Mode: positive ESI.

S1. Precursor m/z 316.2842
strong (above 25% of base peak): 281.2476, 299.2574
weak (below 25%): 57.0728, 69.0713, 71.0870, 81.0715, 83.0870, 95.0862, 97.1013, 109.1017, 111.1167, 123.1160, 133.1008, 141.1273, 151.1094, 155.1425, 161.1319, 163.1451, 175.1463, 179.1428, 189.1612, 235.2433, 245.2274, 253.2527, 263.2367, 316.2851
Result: Fragment formulas: 299.2574 C18H35O3+, 281.2476 C18H33O2+, 263.2367 C18H31O+, 245.2274 C18H29+. Level 3: related to the [M+NH4]+ ion of Nephromopsic acid, CCCCCCCCCCCCCC1OC(=O)C(C)C1C(=O)O, with -CO (-27.9949 Da). That gives C18H34O3 ([M+NH4]+). The formula is firmer than the structure. Retention 1.1 min.

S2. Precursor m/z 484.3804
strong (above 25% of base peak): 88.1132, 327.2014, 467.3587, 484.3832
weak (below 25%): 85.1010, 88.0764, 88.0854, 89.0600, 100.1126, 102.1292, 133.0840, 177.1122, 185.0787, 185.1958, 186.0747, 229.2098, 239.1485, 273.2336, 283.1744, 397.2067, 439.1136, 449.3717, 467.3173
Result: Assigned ions: 467.3587 C24H51O8+, 327.2014 C14H31O8+, 89.0600 C4H9O2+. Composition C24H54NO8+; not identified further. Class: Organooxygen compounds. Estimated probability 0.97. Retention 1.1 min.

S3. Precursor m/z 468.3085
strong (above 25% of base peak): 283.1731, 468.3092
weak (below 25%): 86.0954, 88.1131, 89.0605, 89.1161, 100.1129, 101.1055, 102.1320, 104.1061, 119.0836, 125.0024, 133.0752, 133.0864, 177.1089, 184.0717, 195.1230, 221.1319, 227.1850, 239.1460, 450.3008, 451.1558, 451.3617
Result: Level 3: LPC 14:0 | C22H46NO7P | [M+H]+. The spectrum gives chain length, not branching or attachment site. Retention 1.1 min.

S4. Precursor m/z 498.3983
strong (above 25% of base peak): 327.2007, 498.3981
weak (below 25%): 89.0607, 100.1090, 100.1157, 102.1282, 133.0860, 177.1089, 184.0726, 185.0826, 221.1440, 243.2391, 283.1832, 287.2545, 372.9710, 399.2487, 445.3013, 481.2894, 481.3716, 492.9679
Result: Main product ions: 481.3716 C25H53O8+, 327.2007 C14H31O8+, 133.0860 C6H13O3+. Likely formula C25H52O8 ([M+NH4]+, ion C25H56NO8+). Class: Organooxygen compounds. Estimated probability 0.95. Retention 1.3 min.
Ranked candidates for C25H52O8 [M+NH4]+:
- CCCCCCCCCCCOCCOCCOCCOCCOCCOCCOCCO 30%
- CCCCCCCCCC(C)OCCOCCOCCOCCOCCOCCOCCO (in silico) 6%
- not listed 64%

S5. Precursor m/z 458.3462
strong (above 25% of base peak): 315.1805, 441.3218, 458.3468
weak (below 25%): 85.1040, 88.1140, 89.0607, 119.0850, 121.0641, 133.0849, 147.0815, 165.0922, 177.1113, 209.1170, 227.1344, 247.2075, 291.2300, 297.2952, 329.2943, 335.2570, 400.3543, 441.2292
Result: Fragments: 441.3218 C25H45O6+, 315.1805 C16H27O6+, 165.0922 C10H13O2+. Likely formula C25H44O6 ([M+NH4]+, ion C25H48NO6+). Class: Benzene and substituted derivatives. Estimated probability 0.98. Retention 1.5 min.
Ranked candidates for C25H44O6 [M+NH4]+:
- CCCCCCC(C)(C)c1ccc(OCCOCCOCCOCCOCCO)cc1 50%
- CCCCCCCCCc1ccc(OCCOCCOCCOCCOCCO)cc1 6%
- CCC(C)CCC(CC)c1ccc(OCCOCCOCCOCCOCCO)cc1 4%
- CCCCCC(C)(CC)c1ccc(OCCOCCOCCOCCOCCO)cc1 4%
- not listed 36%

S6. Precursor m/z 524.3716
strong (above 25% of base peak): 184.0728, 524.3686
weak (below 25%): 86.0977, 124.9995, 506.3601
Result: Fragment formulas: 506.3601 C26H53NO6P+, 184.0728 C5H15NO4P+, 124.9995 C2H6O4P+. Composition C26H55NO7P+; not identified further. Class: Glycerophospholipids. Estimated probability 1.00. Retention 2.1 min.

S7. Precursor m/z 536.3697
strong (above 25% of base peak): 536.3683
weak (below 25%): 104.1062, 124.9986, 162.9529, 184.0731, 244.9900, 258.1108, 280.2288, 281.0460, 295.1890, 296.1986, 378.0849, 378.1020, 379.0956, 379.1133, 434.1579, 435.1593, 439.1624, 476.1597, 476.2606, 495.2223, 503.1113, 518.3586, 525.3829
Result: Fragments: 518.3586 C27H53NO6P+, 280.2288 C17H30NO2+, 184.0731 C5H15NO4P+, 104.1062 C5H14NO+. lysophosphatidylcholine; LPC 19:1; C27H54NO7P; [M+H]+. Retention 2.1 min.

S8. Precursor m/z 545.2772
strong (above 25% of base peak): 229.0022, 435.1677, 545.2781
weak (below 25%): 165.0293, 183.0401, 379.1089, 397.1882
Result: No confident match or formula. Retention 3.0 min.

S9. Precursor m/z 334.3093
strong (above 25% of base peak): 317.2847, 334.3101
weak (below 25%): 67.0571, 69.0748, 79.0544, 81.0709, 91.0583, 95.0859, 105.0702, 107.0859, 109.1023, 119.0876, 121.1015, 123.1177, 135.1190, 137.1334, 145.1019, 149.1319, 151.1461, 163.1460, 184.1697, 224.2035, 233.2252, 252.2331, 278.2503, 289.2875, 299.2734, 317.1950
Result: Fragments: 317.2847 C22H37O+, 299.2734 C22H35+, 95.0859 C7H11+. Composition C22H40NO+; not identified further. Estimated probability 0.99. Retention 3.3 min.

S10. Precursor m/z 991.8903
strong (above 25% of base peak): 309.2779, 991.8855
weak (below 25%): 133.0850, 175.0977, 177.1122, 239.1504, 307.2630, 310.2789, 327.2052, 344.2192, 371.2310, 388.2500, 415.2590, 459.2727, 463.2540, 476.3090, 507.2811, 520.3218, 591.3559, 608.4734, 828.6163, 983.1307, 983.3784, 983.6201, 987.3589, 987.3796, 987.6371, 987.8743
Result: No annotation. Retention 4.1 min.

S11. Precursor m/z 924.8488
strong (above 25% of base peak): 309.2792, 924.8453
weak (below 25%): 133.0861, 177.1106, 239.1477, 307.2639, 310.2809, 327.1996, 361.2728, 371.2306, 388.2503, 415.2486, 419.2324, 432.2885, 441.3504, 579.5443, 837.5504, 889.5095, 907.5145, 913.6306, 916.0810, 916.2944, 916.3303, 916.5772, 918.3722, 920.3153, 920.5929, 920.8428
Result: No confident match or formula. Retention 4.2 min.

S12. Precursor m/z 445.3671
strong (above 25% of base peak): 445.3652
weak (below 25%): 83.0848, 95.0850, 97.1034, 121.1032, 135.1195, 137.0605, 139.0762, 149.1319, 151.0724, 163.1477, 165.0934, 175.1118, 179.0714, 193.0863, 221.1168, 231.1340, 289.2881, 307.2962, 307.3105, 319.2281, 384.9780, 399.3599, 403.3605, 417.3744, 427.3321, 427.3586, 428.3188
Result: Main product ions: 417.3744 C28H49O2+, 139.0762 C8H11O2+. Composition C29H49O3+; not identified further. Estimated probability 0.91. Retention 4.9 min.

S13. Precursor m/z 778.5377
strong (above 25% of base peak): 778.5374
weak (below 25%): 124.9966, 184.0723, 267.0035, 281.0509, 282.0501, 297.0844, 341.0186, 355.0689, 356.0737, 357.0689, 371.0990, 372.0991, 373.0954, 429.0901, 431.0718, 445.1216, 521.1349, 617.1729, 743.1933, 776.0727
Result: phosphatidylcholine; PC 36:6; C44H76NO8P; [M+H]+. Sum composition; the individual chains are not resolved. Retention 5.5 min.

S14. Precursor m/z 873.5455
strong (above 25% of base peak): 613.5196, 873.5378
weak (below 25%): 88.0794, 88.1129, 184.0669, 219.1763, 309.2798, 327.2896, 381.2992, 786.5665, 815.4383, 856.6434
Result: Peaks explained: 613.5196 C40H69O4+, 327.2896 C20H39O3+. [M+H]+ of PI 37:4, C46H81O13P. Estimated probability 0.98. Retention 5.5 min.

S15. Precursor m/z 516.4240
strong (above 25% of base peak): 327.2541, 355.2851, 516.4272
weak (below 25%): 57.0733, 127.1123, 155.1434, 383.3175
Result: Fragments: 355.2851 C21H39O4+, 327.2541 C19H35O4+, 155.1434 C10H19O+, 127.1123 C8H15O+. Likely formula C29H54O6 ([M+NH4]+, ion C29H58NO6+). Class: Glycerolipids. Estimated probability 0.99. Retention 5.9 min.

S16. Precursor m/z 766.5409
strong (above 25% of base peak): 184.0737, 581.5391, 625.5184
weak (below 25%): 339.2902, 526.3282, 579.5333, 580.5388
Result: Peaks explained: 579.5333 C37H71O4+, 526.3282 C28H49NO6P+, 184.0737 C5H15NO4P+. Composition C43H77NO8P+; not identified further. Class: Glycerophospholipids. Estimated probability 1.00. Retention 6.5 min.

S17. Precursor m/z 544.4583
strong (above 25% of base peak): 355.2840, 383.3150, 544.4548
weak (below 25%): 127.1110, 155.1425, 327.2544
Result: Main product ions: 383.3150 C23H43O4+, 355.2840 C21H39O4+, 155.1425 C10H19O+. Likely formula C31H58O6 ([M+NH4]+, ion C31H62NO6+). Class: Glycerolipids. Estimated probability 0.99. Retention 6.5 min.

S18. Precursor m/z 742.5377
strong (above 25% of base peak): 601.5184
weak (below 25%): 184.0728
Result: Composition C41H77NO8P+; not identified further. Class: Glycerophospholipids. Estimated probability 0.98. Retention 6.5 min.

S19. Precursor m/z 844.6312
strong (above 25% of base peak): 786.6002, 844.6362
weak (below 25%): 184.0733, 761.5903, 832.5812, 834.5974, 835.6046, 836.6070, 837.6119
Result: Not annotated. Retention 6.8 min.

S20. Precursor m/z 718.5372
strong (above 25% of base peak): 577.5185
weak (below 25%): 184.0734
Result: Composition C39H77NO8P+; not identified further. Class: Glycerophospholipids. Estimated probability 1.00. Retention 6.8 min.

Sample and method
Organism: Rattus norvegicus
Method: RP LC-QTOF
Material: plasma
Time: 126 week of age
Treatment: untrained control
Strain: low capacity runner (LCR)
Sex: Male
Project: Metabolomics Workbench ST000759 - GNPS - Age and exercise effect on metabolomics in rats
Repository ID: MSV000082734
